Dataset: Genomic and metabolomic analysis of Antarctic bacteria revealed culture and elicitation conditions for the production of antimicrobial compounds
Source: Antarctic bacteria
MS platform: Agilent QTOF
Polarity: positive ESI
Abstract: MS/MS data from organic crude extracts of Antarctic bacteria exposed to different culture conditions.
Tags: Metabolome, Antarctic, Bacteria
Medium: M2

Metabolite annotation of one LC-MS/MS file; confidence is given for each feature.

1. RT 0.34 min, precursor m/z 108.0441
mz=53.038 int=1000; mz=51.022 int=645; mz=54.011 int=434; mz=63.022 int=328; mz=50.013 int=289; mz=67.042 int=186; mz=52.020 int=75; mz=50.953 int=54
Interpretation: Composition C6H6NO+; not identified further. (p = 0.97).
Peaks:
- m/z 51.022 C4H3+ loss of C2H3NO
- m/z 53.038 C4H5+ loss of C2HNO
- m/z 63.022 C5H3+ loss of CH3NO

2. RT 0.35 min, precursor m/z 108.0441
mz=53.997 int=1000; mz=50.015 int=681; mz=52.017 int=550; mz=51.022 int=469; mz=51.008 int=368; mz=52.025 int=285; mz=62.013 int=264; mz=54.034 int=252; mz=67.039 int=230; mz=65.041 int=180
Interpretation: Composition C6H6NO+; not identified further. (p = 0.96).
Peaks:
- m/z 51.022 C4H3+ loss of C2H3NO
- m/z 52.017 C3H2N+ loss of C3H4O
- m/z 53.997 C2NO+ loss of C4H6
- m/z 54.034 C3H4N+ loss of C3H2O

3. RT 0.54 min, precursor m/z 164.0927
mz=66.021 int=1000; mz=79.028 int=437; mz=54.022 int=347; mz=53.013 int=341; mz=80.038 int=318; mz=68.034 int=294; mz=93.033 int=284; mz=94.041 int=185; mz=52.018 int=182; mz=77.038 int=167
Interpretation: Likely formula C7H9N5 ([M+H]+, ion C7H10N5+). (p = 0.74).
Structure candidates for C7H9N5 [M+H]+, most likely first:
- 6-dimethylaminopurine, CN(C)c1ncnc2nc[nH]c12 (24%)
- other (76%)
Peaks:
- m/z 52.018 C3H2N+
- m/z 53.013 C2HN2+
- m/z 79.028 C4H3N2+ loss of C3H7N3
- m/z 94.041 C4H4N3+ loss of C3H6N2
